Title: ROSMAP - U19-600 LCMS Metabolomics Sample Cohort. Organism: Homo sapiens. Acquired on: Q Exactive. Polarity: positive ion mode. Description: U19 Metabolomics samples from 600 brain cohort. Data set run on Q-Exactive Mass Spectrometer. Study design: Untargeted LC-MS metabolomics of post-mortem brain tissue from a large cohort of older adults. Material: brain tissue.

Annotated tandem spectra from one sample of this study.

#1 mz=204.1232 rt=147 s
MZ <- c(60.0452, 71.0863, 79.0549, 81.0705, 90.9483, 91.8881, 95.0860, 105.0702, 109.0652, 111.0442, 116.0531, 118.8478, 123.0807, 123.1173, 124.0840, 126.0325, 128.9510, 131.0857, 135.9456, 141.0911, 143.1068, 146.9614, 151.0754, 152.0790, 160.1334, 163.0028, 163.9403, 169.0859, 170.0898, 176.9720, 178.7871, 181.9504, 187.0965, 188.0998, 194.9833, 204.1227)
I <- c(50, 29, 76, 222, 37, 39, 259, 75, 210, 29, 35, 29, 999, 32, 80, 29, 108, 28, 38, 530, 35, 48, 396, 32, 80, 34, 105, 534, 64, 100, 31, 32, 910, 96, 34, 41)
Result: Composition C9H18NO4+; not identified further. Estimated probability 1.00.

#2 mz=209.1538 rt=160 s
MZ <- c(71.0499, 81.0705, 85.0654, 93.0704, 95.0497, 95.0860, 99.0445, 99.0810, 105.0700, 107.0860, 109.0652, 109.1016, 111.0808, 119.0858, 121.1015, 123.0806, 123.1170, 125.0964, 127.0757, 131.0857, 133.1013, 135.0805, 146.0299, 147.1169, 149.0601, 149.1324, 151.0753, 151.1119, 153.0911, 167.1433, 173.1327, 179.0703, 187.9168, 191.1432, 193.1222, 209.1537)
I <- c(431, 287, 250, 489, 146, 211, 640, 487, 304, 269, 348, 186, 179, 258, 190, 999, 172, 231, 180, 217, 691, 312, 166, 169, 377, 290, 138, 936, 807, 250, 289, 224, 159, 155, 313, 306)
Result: Assigned ions: 151.1119 C10H15O+, 123.0806 C8H11O+. Composition C13H21O2+; not identified further. Estimated probability 1.00.

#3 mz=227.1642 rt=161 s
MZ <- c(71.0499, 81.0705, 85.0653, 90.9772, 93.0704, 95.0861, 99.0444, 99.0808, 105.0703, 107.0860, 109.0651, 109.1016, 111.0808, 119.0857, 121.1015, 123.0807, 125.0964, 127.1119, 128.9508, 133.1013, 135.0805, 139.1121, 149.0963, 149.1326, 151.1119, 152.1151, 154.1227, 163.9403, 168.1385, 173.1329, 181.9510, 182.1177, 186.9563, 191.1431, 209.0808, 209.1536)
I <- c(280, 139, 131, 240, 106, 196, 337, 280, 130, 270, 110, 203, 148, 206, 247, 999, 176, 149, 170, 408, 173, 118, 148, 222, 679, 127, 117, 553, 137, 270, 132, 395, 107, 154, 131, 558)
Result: Composition C13H23O3+; not identified further. Estimated probability 1.00.

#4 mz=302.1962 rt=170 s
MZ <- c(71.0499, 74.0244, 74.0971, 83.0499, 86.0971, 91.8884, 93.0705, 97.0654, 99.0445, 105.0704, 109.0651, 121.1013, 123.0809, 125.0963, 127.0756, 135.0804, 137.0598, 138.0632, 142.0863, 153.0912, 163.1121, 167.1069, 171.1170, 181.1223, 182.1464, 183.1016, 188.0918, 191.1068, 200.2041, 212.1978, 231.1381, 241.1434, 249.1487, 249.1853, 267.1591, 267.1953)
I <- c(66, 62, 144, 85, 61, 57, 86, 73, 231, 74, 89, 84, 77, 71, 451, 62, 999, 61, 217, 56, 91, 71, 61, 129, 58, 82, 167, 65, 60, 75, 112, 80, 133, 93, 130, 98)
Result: Assigned ions: 137.0598 C8H9O2+, 127.0756 C7H11O2+, 99.0445 C5H7O2+. Composition C15H28NO5+; not identified further. Estimated probability 0.98.

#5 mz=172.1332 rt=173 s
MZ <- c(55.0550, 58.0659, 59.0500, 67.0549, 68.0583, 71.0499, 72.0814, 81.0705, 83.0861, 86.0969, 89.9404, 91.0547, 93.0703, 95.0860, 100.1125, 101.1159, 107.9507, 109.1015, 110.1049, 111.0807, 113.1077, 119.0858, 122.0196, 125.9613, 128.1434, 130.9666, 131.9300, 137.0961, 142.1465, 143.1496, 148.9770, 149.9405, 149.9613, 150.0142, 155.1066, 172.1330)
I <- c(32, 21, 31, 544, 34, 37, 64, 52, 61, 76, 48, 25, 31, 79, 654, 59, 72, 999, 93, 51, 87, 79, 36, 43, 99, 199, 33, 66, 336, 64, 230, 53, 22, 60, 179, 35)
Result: Composition C9H18NO2+; not identified further. Estimated probability 1.00.
